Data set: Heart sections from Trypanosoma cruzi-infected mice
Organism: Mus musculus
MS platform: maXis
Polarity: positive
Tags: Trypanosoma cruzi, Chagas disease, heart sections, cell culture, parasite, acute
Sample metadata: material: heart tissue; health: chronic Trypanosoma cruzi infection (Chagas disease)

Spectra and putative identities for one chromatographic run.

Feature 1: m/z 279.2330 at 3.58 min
high, above 25% of base peak: m/z 81.070 [C6H9+] / 95.085 [C7H11+] / 79.054 [C6H7+] / 93.070 [C7H9+]
mid, 5-25%: m/z 91.055 [C7H7+] / 107.086 [C8H11+] / 95.048 [C6H7O+] / 131.088 / 113.062 / 105.066
Annotation?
The ion is C18H31O2+. Possibly formed in the source. Estimated probability 1.00.

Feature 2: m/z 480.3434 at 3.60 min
high, above 25% of base peak: m/z 125.000 [C2H6O4P+] / 86.097 [C5H12N+] / 184.074 [C5H15NO4P+] / 104.107 [C5H14NO+] / 480.344 [C24H51NO6P+ precursor]
mid, 5-25%: m/z 98.984 [H4O4P+] / 339.293 [C21H39O3+] / 105.112 / 143.011 [C2H8O5P+] / 181.028
Identity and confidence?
Likely formula C24H50NO6P ([M+H]+, ion C24H51NO6P+). Likely class: Glycerophospholipids. Estimated probability 0.95.

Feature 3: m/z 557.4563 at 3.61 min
high, above 25% of base peak: m/z 119.085 [C9H11+] / 95.086 [C7H11+] / 81.070 [C6H9+] / 557.456 [C36H61O4+ precursor] / 93.071 [C7H9+] / 105.070 [C8H9+] / 145.102 [C11H13+] / 131.085 [C10H11+] / 79.054 [C6H7+] / 91.054 [C7H7+]
Identity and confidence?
Formula only (level 4): ion C36H61O4+; adduct uncertain.

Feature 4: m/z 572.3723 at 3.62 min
high, above 25% of base peak: m/z 184.074 / 86.097 [C5H12N+] / 125.000 [C2H6O4P+] / 104.107 [C5H14NO+]
mid, 5-25%: m/z 572.372 [C30H55NO7P+ precursor] / 98.985 [H4O4P+] / 185.078
low, below 5%: m/z 570.357 / 143.013 / 105.110
What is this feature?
LPC 22:4, C30H54NO7P, [M+H]+; lysophosphatidylcholine by its class-specific fragments.

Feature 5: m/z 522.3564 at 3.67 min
high, above 25% of base peak: m/z 184.074 / 86.096 [C5H12N+] / 125.000 [C2H6O4P+]
mid, 5-25%: m/z 104.107 [C5H14NO+] / 522.357 [C26H53NO7P+ precursor] / 185.078 / 98.985 [H4O4P+]
low, below 5%: m/z 143.011
Identity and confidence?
[M+H]+ of LPC 18:1, C26H52NO7P (rule-based lipid annotation).

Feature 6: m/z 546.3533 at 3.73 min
high, above 25% of base peak: m/z 487.281 [C23H45NaO7P+] / 104.107 [C5H14NO+] / 86.096 [C5H12N+] / 146.982 [C2H5NaO4P+] / 184.074
mid, 5-25%: m/z 488.284 / 125.001 / 341.304 [C21H41O3+] / 216.979 / 546.349 [C26H54NNaO7P+ precursor]
Annotation?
Tentative: LPC 18:0 (C26H54NO7P, [M+Na]+). Branching and the place of the chain on the backbone are not determined. Compound class: lysophosphatidylcholine.

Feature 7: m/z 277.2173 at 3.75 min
high, above 25% of base peak: m/z 81.070 [C6H9+] / 79.054 [C6H7+] / 95.049 [C6H7O+] / 93.070 [C7H9+] / 105.071 [C8H9+]
mid, 5-25%: m/z 81.033 [C5H5O+] / 95.086 [C7H11+] / 203.178 / 190.966 / 121.063
Best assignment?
The ion is C18H29O2+. Estimated probability 0.91.
Ranked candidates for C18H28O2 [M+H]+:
Bolandiol, CC12CCC3C4CCC(O)C=C4CCC3C1CCC2O: 0.25
19-Nor-5-androstenediol, CC12CCC3C4CCC(O)CC4=CCC3C1CCC2O: 0.11
something else: 0.64

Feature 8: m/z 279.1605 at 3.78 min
high, above 25% of base peak: m/z 149.024 [C8H5O3+]
mid, 5-25%: m/z 81.070 [C6H9+] / 121.031 / 79.055 [C6H7+] / 95.088 / 105.045 / 150.025
low, below 5%: m/z 93.071 [C7H9+] / 105.069 [C8H9+] / 148.994
What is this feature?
Likely formula C16H22O4 ([M+H]+, ion C16H23O4+). Likely class: Benzene and substituted derivatives. Estimated probability 0.92.
Ranked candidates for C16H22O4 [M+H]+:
Octyl hydrogen phthalate, CCCCCCCCOC(=O)c1ccccc1C(=O)O: 0.10
Dibutyl phthalate, CCCCOC(=O)c1ccccc1C(=O)OCCCC: 0.06
Diisobutyl phthalate, CC(C)COC(=O)c1ccccc1C(=O)OCC(C)C: 0.06
2-(2-methylheptoxycarbonyl)benzoic acid, CCCCCC(C)COC(=O)c1ccccc1C(=O)O: 0.04
something else: 0.74

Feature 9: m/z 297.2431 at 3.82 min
high, above 25% of base peak: m/z 81.069 [C6H9+] / 79.054 [C6H7+] / 91.053 [C7H7+] / 83.047 / 95.087 [C7H11+] / 81.034 [C5H5O+] / 83.086 [C6H11+] / 279.230 [C18H31O2+] / 277.214 / 93.070 [C7H9+]
What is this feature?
The ion is C18H33O3+. Estimated probability 1.00.

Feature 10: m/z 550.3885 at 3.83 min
high, above 25% of base peak: m/z 184.075 / 86.095 / 125.001 [C2H6O4P+] / 104.107 [C5H14NO+]
mid, 5-25%: m/z 550.394 [C28H57NO7P+ precursor]
low, below 5%: m/z 98.986 / 185.075 / 368.329 / 258.108 / 97.101
What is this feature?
LPC 20:1, C28H56NO7P, [M+H]+; lysophosphatidylcholine by its class-specific fragments.

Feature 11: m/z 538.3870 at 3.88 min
high, above 25% of base peak: m/z 184.074 [C5H15NO4P+] / 86.096 [C5H12N+] / 125.000 [C2H6O4P+] / 104.107 [C5H14NO+]
mid, 5-25%: m/z 538.389 [C27H57NO7P+ precursor] / 98.985 [H4O4P+] / 185.077
low, below 5%: m/z 87.100 / 81.072 / 143.006
Which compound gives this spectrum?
lysophosphatidylcholine; LPC 19:0; C27H56NO7P; [M+H]+.

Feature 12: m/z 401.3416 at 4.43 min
high, above 25% of base peak: m/z 401.343 [C27H45O2+ precursor] / 95.085 [C7H11+] / 81.070 [C6H9+]
mid, 5-25%: m/z 79.054 [C6H7+] / 157.102 [C12H13+] / 105.071 [C8H9+] / 383.333 [C27H43O+] / 159.117 [C12H15+] / 135.115 / 175.113 [C12H15O+]
Identity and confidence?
Likely formula C27H44O2 ([M+H]+, ion C27H45O2+). Likely class: Steroids and steroid derivatives. Estimated probability 0.93.
Ranked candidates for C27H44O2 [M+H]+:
7-Oxocholesterol, CC(C)CCCC(C)C1CCC2C3C(=O)C=C4CC(O)CCC4(C)C3CCC12C: 0.33
alfacalcidol, C=C1C(=CC=C2CCCC3(C)C2CCC3C(C)CCCC(C)C)CC(O)CC1O: 0.12
5.alpha.Cholest-7-ene-3.beta.ol-6-one, CC(C)CCCC(C)C1CCC2C3=CC(=O)C4CC(O)CCC4(C)C3CCC21C: 0.10
CC(C)CCCC(C)C1CCC2C3CCC4C(O)C(=O)C=CC4(C)C3CCC12C: 0.09
CC(C)CCCC(C)C1CCC2C3CCC4CC(=O)C(=O)CC4(C)C3CCC12C: 0.04
something else: 0.32
